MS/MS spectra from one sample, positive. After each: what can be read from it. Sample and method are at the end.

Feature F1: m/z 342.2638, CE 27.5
57.071 (0.47) [C4H9+]  67.055 (0.75) [C5H7+]  81.071 (0.79) [C6H9+]  91.055 (0.40) [C7H7+]  95.086 (0.58) [C7H11+]  105.070 (0.45) [C8H9+]  109.102 (0.63) [C8H13+]  133.101 (0.89) [C10H13+]  151.112 (1.00) [C10H15O+]  275.201 (0.66) [C18H27O2+ (CH9NO2 lost)]
Interpretation: Likely formula C19H32O4 ([M+NH4]+, ion C19H36NO4+).

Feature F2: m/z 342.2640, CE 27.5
67.055 (1.00) [C5H7+]  69.071 (0.56) [C5H9+]  79.055 (0.51) [C6H7+]  81.071 (0.75) [C6H9+]  91.055 (0.59) [C7H7+]  93.071 (0.69) [C7H9+]  95.086 (0.85) [C7H11+]  105.070 (0.51) [C8H9+]  119.086 (0.40) [C9H11+]  275.201 (0.49) [C18H27O2+ (CH9NO2 lost)]
Interpretation: Likely formula C19H32O4 ([M+NH4]+, ion C19H36NO4+).

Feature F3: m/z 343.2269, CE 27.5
93.071 (0.93) [C7H9+]  95.050 (0.70) [C6H7O+]  95.086 (1.00) [C7H11+]  105.070 (1.00) [C8H9+]  107.086 (0.69) [C8H11+]  145.101 (0.97) [C11H13+]  151.076 (0.61) [C9H11O2+]  163.112 (0.73) [C11H15O+]  221.154 (0.43) [C14H21O2+]  343.227 (1.00) [precursor]
Interpretation: Ion formula C22H31O3+; adduct and structure open.

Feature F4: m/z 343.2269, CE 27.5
91.055 (0.44) [C7H7+]  93.071 (0.73) [C7H9+]  95.050 (0.60) [C6H7O+]  95.086 (0.81) [C7H11+]  105.070 (0.84) [C8H9+]  107.086 (0.63) [C8H11+]  145.101 (0.83) [C11H13+]  151.076 (0.47) [C9H11O2+]  163.112 (0.68) [C11H15O+]  343.227 (1.00) [precursor]
Interpretation: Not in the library, but it fragments like Tibolone (C#CC1(O)CCC2C3C(C)CC4=C(CCC(=O)C4)C3CCC21C) offset by +30.0106 = +CH2O. Ion C22H31O3+, neutral C22H30O3. The formula is firmer than the structure.

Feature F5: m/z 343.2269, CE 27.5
81.071 (0.46) [C6H9+]  93.071 (0.86) [C7H9+]  95.050 (0.68) [C6H7O+]  95.086 (0.93) [C7H11+]  105.070 (0.95) [C8H9+]  107.086 (0.62) [C8H11+]  145.101 (0.95) [C11H13+]  151.075 (0.54) [C9H11O2+]  163.112 (0.66) [C11H15O+]  343.227 (1.00) [precursor]
Interpretation: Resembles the [M+H]+ spectrum of Tibolone (C#CC1(O)CCC2C3C(C)CC4=C(CCC(=O)C4)C3CCC21C, m/z 313.2162); the precursor differs by +CH2O. Formula C22H30O3, [M+H]+. The link is tentative.

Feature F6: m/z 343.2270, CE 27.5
91.055 (0.41) [C7H7+]  93.071 (0.76) [C7H9+]  95.050 (0.56) [C6H7O+]  95.086 (0.84) [C7H11+]  105.070 (0.85) [C8H9+]  107.086 (0.50) [C8H11+]  145.101 (0.93) [C11H13+]  151.076 (0.45) [C9H11O2+]  163.112 (0.60) [C11H15O+]  343.227 (1.00) [precursor]
Interpretation: Ion formula C22H31O3+; adduct and structure open.

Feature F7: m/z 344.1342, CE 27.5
69.034 (0.08) [C4H5O+]  85.029 (0.23) [C4H5O2+]  91.055 (0.17) [C7H7+]  97.029 (0.08) [C5H5O2+]  119.049 (0.45) [C8H7O+]  121.040 (0.24)  123.044 (0.06)  136.076 (0.94) [C8H10NO+]  165.055 (0.09) [C9H9O3+]  182.081 (1.00) [C9H12NO3+]
Interpretation: Ion formula C15H22NO8+; adduct and structure open. Likely class: Carboxylic acids and derivatives.

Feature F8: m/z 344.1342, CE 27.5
69.034 (0.03)  85.029 (0.17) [C4H5O2+]  91.055 (0.06) [C7H7+]  97.029 (0.04)  119.049 (0.18) [C8H7O+]  145.050 (0.04)  147.044 (1.00) [C9H7O2+]  165.055 (0.50) [C9H9O3+]
Interpretation: Likely formula C15H18O8 ([M+NH4]+, ion C15H22NO8+). Likely class: Organooxygen compounds.

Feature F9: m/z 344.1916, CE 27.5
59.050 (0.57) [C3H7O+]  85.029 (0.30) [C4H5O2+]  89.060 (0.16) [C4H9O2+]  103.076 (0.63) [C5H11O2+]  147.044 (0.44) [C9H7O2+]  164.071 (0.91) [C9H10NO2+]  165.055 (0.20) [C9H9O3+]  165.112 (1.00) [C7H17O4+]  241.101 (0.18)  300.174 (0.31)
Interpretation: Ion formula C13H30NO9+; adduct and structure open. Likely class: Organooxygen compounds.

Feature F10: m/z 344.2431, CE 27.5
67.055 (0.66) [C5H7+]  69.071 (0.97) [C5H9+]  79.055 (0.71) [C6H7+]  81.034 (0.50) [C5H5O+]  81.071 (0.72) [C6H9+]  91.055 (0.56) [C7H7+]  93.070 (0.58) [C7H9+]  95.050 (0.49) [C6H7O+]  97.065 (1.00) [C6H9O+]  105.070 (0.53) [C8H9+]
Interpretation: Likely formula C18H30O5 ([M+NH4]+, ion C18H34NO5+).

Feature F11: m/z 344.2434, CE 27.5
55.055 (0.63) [C4H7+]  67.055 (0.91) [C5H7+]  79.055 (0.86) [C6H7+]  81.034 (0.49) [C5H5O+]  81.071 (0.88) [C6H9+]  91.055 (0.57) [C7H7+]  93.071 (1.00) [C7H9+]  95.086 (0.68) [C7H11+]  97.102 (0.46) [C7H13+]  107.086 (0.56) [C8H11+]
Interpretation: Ion formula C18H34NO5+; adduct and structure open.

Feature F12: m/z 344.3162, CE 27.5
58.066 (0.28) [C3H8N+]  71.074 (0.05)  72.082 (0.24) [C4H10N+]  86.061 (1.00) [C4H8NO+]  100.076 (0.25) [C5H10NO+]  326.306 (0.77) [C20H40NO2+ (H2O lost)]  344.316 (0.08) [precursor]
Interpretation: Likely formula C20H41NO3 ([M+H]+, ion C20H42NO3+).

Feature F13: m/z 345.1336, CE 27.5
131.049 (0.24) [C9H7O+]  191.070 (0.21) [C11H11O3+]  253.086 (0.10) [C16H13O3+ (C3H8O3 lost)]  267.102 (0.11) [C17H15O3+ (C2H6O3 lost)]  285.113 (0.14) [C17H17O4+ (C2H4O2 lost)]  295.097 (0.12) [C18H15O4+ (CH6O2 lost)]  299.092 (0.10) [C17H15O5+ (C2H6O lost)]  313.107 (1.00) [C18H17O5+ (CH4O lost)]  314.114 (0.12)  345.134 (0.37) [precursor]
Interpretation: Ion formula C19H21O6+; adduct and structure open.

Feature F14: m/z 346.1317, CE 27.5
86.097 (0.85) [C5H12N+]  91.055 (0.42) [C7H7+]  97.011 (0.73) [C5H5S+]  119.086 (0.65) [C9H11+]  129.070 (0.49) [C10H9+]  147.081 (0.86) [C10H11O+]  186.058 (0.56) [C8H12NO2S+]  189.091 (0.42) [C12H13O2+]  207.102 (1.00) [C12H15O3+]  328.122 (0.62) [C15H22NO5S+ (H2O lost)]
Interpretation: Likely formula C15H23NO6S ([M+H]+, ion C15H24NO6S+).

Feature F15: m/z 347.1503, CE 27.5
134.084 (0.05) [C8H10N2+•]  135.092 (0.05) [C8H11N2+]  171.055 (0.03) [C10H7N2O+]  187.087 (0.04) [C11H11N2O+]  276.113 (0.12) [C17H14N3O+ (C3H5NO lost)]  286.133 (0.04)  290.129 (0.04) [C18H16N3O+ (C2H3NO lost)]  302.129 (0.07) [C19H16N3O+ (CH3NO lost)]  330.124 (0.08) [C20H16N3O2+ (NH3 lost)]  347.150 (1.00) [precursor]
Interpretation: Formula only (level 4): C20H18N4O2, [M+H]+.

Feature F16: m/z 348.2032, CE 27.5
136.062 (1.00) [C5H6N5+]  330.193 (0.07) [C17H24N5O2+ (H2O lost)]  348.203 (0.44) [precursor]
Interpretation: Likely formula C17H25N5O3 ([M+H]+, ion C17H26N5O3+).
Possible structures for C17H25N5O3 [M+H]+ (probability): 0.16 O=C(O)CCCCCCCCCCC(=O)Nc1ncnc2nc[nH]c12 (in silico); 0.84 none of these

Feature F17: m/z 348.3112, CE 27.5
56.050 (0.07) [C3H6N+]  67.055 (0.04)  70.066 (0.07) [C4H8N+]  74.061 (1.00) [C3H8NO+]  81.071 (0.05) [C6H9+]  95.086 (0.04) [C7H11+]  294.280 (0.05) [C19H36NO+ (3 H2O lost)]  312.290 (0.07) [C19H38NO2+ (2 H2O lost)]  330.300 (0.17) [C19H40NO3+ (H2O lost)]  348.311 (0.88) [precursor]
Interpretation: Likely formula C19H41NO4 ([M+H]+, ion C19H42NO4+).

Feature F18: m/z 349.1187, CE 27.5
81.071 (0.05) [C6H9+]  151.039 (0.22) [C8H7O3+]  169.076 (0.07) [C11H9N2+]  266.118 (0.06) [C17H16NO2+ (C3HNO2 lost)]  279.089 (0.05) [C17H13NO3+•]  292.097 (0.05) [C18H14NO3+ (C2H3NO lost)]  293.128 (0.07) [C18H17N2O2+ (C2O2 lost)]  304.097 (0.05) [C19H14NO3+ (CH3NO lost)]  321.124 (0.22) [C19H17N2O3+ (CO lost)]  349.119 (1.00) [precursor]
Interpretation: Ion formula C20H17N2O4+; adduct and structure open.

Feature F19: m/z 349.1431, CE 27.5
81.071 (1.00) [C6H9+]  84.045 (0.78) [C4H6NO+]  87.027 (0.47) [C4H7S+]  105.001 (0.14) [C3H5O2S+]  122.027 (0.64) [C3H8NO2S+]  132.012 (0.19) [C4H6NO2S+]  159.048 (0.17) [C7H11O2S+]  202.090 (0.96) [C9H16NO2S+]  203.074 (0.30) [C9H15O3S+]  220.101 (0.19) [C9H18NO3S+]
Interpretation: Likely formula C14H24N2O6S ([M+H]+, ion C14H25N2O6S+). Likely class: Carboxylic acids and derivatives.

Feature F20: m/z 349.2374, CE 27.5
67.055 (0.31) [C5H7+]  79.055 (0.27) [C6H7+]  81.071 (0.35) [C6H9+]  91.055 (0.25) [C7H7+]  93.070 (0.34) [C7H9+]  95.086 (0.23) [C7H11+]  105.070 (0.28) [C8H9+]  229.075 (0.21)  275.201 (1.00) [C18H27O2+ (C3H6O2 lost)]  349.237 (0.31) [precursor]
Interpretation: Ion formula C21H33O4+; adduct and structure open.
Possible structures for C21H34O5 [M+H-H2O]+ (probability): 0.38 CCC=CCC1C(=O)C=CC1CCCCCCCC(=O)OCC(O)CO; 0.62 none of these

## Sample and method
Study organism: Phyllostachys edulis
Acquired on: Q Exactive
Data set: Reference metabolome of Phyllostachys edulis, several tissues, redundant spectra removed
